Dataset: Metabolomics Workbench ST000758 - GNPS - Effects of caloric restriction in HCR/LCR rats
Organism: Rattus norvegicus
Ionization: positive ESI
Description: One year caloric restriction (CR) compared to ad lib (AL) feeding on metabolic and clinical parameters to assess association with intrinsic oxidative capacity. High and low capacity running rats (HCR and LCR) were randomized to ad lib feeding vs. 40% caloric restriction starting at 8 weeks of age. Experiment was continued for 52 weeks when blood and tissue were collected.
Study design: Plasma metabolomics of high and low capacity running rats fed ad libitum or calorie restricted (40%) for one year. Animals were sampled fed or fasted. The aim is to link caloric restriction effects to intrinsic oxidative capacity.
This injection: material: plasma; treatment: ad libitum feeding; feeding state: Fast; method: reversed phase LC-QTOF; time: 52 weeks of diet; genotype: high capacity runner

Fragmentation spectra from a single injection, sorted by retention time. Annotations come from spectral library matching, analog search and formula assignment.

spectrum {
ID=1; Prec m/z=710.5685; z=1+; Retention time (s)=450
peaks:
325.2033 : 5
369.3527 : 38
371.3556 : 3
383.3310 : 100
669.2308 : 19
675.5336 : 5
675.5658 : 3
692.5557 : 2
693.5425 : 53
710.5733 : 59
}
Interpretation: Ion C45H76NO5+, likely [M+NH4]+ of C45H72O5; structure open. Class: Steroids and steroid derivatives. Confidence 0.91.
Annotated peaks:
- m/z 325.2033 C18H29O5+
- m/z 369.3527 C27H45+
- m/z 383.3310 C27H43O+
- m/z 675.5336 C45H71O4+ (loss of H2O + NH3)
- m/z 710.5733 precursor

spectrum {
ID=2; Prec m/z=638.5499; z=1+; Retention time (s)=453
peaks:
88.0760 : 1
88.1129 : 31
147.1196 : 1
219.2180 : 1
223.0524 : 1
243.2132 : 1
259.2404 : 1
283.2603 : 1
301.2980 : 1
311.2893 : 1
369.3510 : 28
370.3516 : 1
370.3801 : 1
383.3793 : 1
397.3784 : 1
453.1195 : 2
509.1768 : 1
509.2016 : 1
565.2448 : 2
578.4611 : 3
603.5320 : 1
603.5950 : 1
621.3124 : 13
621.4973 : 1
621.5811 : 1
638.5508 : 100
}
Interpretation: Composition C42H72NO3+; not identified further. Class: Steroids and steroid derivatives. Confidence 0.97.
Annotated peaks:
- m/z 369.3510 C27H45+
- m/z 638.5508 precursor

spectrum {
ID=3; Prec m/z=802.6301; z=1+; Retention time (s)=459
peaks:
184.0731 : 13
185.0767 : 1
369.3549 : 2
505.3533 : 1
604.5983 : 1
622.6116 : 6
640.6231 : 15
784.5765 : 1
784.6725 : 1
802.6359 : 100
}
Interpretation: Level 3: PC 37:1 | C45H88NO8P | [M+H]+. Sum composition; the individual chains are not resolved.
Annotated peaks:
- m/z 184.0731 C5H15NO4P+
- m/z 622.6116 C40H80NO3+
- m/z 640.6231 C40H82NO4+
- m/z 802.6359 precursor

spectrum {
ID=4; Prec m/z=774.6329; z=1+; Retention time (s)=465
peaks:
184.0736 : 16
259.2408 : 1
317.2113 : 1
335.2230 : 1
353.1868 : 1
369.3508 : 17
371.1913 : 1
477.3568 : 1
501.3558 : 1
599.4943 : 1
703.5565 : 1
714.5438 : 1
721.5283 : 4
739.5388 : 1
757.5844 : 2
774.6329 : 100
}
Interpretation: [M+H]+ of PC O-36:1, C44H88NO7P (rule-based lipid annotation).
Annotated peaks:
- m/z 184.0736 C5H15NO4P+
- m/z 335.2230 C20H31O4+
- m/z 369.3508 C27H45+
- m/z 774.6329 precursor

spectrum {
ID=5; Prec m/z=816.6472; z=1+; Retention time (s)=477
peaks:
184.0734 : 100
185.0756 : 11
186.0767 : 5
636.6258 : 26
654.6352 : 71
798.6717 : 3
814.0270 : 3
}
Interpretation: Fragments are those of a phosphatidylcholine. Mass fits PC 38:1, C46H90NO8P, as [M+H]+.
Annotated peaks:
- m/z 184.0734 C5H15NO4P+

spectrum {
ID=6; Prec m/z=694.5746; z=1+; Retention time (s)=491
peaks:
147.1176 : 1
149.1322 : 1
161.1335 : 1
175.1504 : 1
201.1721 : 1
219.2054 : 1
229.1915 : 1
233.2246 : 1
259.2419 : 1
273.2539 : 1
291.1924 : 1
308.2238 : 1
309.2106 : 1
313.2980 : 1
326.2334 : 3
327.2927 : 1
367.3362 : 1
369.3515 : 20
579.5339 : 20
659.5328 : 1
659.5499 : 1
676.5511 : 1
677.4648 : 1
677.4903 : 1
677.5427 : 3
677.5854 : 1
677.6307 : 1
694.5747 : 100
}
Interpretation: Ion C45H76NO4+, likely [M+NH4]+ of C45H72O4; structure open. Class: Steroids and steroid derivatives. Confidence 0.91.
Annotated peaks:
- m/z 147.1176 C11H15+
- m/z 161.1335 C12H17+
- m/z 326.2334 C18H32NO4+
- m/z 369.3515 C27H45+
- m/z 579.5339 C37H71O4+
- m/z 694.5747 precursor

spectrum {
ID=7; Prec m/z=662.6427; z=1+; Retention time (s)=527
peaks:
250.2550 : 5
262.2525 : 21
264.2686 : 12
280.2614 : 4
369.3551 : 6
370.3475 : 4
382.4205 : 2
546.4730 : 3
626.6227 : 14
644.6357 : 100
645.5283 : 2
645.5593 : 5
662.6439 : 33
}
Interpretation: Ion C43H84NO3+, likely [M+H]+ of C43H83NO3; structure open. Confidence 0.97.
Annotated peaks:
- m/z 250.2550 C17H32N+
- m/z 262.2525 C18H32N+
- m/z 264.2686 C18H34N+
- m/z 626.6227 C43H80NO+ (loss of 2 H2O)
- m/z 644.6357 C43H82NO2+ (loss of H2O)
- m/z 662.6439 precursor

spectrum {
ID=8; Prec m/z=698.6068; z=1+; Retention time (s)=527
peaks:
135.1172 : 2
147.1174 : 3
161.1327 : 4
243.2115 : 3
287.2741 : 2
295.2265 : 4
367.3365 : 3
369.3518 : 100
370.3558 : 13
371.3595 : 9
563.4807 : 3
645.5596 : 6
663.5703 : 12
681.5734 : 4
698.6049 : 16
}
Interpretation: Ion C45H80NO4+, likely [M+NH4]+ of C45H76O4; structure open. Confidence 0.93.
Annotated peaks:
- m/z 369.3518 C27H45+
- m/z 645.5596 C45H73O2+ (loss of 2 H2O + NH3)
- m/z 663.5703 C45H75O3+ (loss of H2O + NH3)
- m/z 698.6049 precursor

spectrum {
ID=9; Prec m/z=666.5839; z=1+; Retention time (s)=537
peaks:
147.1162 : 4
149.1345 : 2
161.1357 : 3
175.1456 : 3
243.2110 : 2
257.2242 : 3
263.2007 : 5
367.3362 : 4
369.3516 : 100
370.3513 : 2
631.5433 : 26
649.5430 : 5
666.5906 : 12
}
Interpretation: Ion C44H76NO3+, likely [M+NH4]+ of C44H72O3; structure open. Class: Steroids and steroid derivatives. Confidence 0.98.
Candidates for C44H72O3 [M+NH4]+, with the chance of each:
- CCCCCc1ccc(CCCCCCCC(=O)OC2CCC3(C)C(=CCC4C3CCC3(C)C(C(C)CCCC(C)C)CCC43)C2)o1, p=0.11
- CCCCCc1cc(C)c(CCCCCCC(=O)OC2CCC3(C)C(=CCC4C3CCC3(C)C(C(C)CCCC(C)C)CCC43)C2)o1, p=0.05
- CCCc1cc(C)c(CCCCCCCCC(=O)OC2CCC3(C)C(=CCC4C3CCC3(C)C(C(C)CCCC(C)C)CCC43)C2)o1, p=0.05
- CCCCCCCc1cc(C)c(CCCCC(=O)OC2CCC3(C)C(=CCC4C3CCC3(C)C(C(C)CCCC(C)C)CCC43)C2)o1, p=0.05
- something else, p=0.74
Annotated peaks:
- m/z 263.2007 C17H27O2+
- m/z 369.3516 C27H45+
- m/z 631.5433 C44H71O2+ (loss of H2O + NH3)
- m/z 666.5906 precursor

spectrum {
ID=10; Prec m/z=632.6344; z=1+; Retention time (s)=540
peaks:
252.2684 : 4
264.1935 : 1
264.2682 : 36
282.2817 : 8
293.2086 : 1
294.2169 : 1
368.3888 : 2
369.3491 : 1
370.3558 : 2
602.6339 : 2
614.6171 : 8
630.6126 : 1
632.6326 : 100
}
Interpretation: Level 3: Cer 18:1;O2/24:0 | C42H83NO3 | [M+H-H2O]+.
Annotated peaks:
- m/z 252.2684 C17H34N+
- m/z 264.2682 C18H34N+
- m/z 368.3888 C24H50NO+
- m/z 632.6326 precursor

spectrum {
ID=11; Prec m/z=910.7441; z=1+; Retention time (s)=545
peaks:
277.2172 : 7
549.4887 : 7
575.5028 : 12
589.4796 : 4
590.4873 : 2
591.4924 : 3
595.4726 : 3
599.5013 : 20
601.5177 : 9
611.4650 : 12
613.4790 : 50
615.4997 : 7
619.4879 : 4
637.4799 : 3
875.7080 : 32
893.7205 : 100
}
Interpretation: Composition C55H101NNaO7+; not identified further. This ion alone may not settle the call. Confidence 0.95.
Annotated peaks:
- m/z 277.2172 C18H29O2+
- m/z 589.4796 C35H66NaO5+
- m/z 599.5013 C37H68NaO4+
- m/z 611.4650 C37H64NaO5+
- m/z 613.4790 C37H66NaO5+
- m/z 893.7205 C55H98NaO7+ (loss of NH3)

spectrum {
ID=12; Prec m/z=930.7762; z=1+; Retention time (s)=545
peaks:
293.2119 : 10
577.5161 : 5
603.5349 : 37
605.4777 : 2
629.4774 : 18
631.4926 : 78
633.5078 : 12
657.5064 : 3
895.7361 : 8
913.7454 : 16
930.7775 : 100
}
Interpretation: Ion formula probably C57H104NO8+.
Annotated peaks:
- m/z 293.2119 C18H29O3+
- m/z 603.5349 C39H71O4+
- m/z 629.4774 C39H65O6+
- m/z 631.4926 C39H67O6+
- m/z 633.5078 C39H69O6+
- m/z 930.7775 precursor

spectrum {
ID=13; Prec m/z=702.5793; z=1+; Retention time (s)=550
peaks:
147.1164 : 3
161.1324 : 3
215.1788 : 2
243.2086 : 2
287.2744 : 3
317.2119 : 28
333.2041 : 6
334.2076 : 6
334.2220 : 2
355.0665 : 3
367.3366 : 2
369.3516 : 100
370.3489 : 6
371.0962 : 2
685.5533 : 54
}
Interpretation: Composition C45H77NNaO3+; not identified further. This ion alone may not settle the call. Confidence 0.96.
Annotated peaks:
- m/z 317.2119 C20H29O3+
- m/z 370.3489 C26H44N+
- m/z 685.5533 C45H74NaO3+ (loss of NH3)

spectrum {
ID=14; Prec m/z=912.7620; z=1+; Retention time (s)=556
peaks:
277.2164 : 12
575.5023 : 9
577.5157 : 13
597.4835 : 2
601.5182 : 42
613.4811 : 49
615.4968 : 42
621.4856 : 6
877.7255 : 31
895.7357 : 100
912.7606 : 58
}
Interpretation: Tentative: TG 54:6;O (C57H98O7, [M+NH4]+).
Annotated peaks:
- m/z 277.2164 C18H29O2+
- m/z 601.5182 C39H69O4+
- m/z 613.4811 C39H65O5+
- m/z 615.4968 C39H67O5+
- m/z 912.7606 precursor

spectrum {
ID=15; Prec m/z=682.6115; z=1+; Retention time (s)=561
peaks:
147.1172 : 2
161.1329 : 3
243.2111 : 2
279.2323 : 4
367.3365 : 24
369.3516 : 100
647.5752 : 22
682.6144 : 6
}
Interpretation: Composition C45H80NO3+; not identified further. Confidence 1.00.
Annotated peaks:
- m/z 367.3365 C27H43+
- m/z 369.3516 C27H45+
- m/z 647.5752 C45H75O2+ (loss of H2O + NH3)
- m/z 682.6144 precursor

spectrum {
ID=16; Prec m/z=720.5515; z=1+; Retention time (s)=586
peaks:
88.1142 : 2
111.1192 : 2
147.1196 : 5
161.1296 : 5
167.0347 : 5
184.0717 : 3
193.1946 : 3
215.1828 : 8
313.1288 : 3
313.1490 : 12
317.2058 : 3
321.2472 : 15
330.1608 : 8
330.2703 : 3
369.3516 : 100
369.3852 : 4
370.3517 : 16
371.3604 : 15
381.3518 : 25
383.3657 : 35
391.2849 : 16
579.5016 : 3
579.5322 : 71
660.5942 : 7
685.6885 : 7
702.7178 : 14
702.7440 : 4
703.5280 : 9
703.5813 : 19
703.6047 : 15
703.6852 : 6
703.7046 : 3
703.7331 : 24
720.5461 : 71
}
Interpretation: PE 34:0, C39H78NO8P, [M+H]+; phosphatidylethanolamine by its class-specific fragments.
Annotated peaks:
- m/z 167.0347 C8H7O4+
- m/z 321.2472 C23H31N+•
- m/z 369.3516 C27H45+
- m/z 381.3518 C28H45+
- m/z 391.2849 C24H39O4+
- m/z 703.5280 C39H76O8P+ (loss of NH3)

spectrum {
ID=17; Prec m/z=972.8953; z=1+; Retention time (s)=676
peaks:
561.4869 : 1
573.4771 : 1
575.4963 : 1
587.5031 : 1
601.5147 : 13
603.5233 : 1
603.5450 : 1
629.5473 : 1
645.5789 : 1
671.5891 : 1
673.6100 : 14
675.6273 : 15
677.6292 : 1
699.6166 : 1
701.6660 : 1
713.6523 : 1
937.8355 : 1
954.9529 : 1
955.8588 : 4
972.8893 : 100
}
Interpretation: Formula only (level 4): ion C62H118NO6+; adduct uncertain.
Annotated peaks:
- m/z 561.4869 C36H65O4+
- m/z 587.5031 C38H67O4+
- m/z 675.6273 C44H83O4+
- m/z 701.6660 C43H89O6+
- m/z 972.8893 precursor
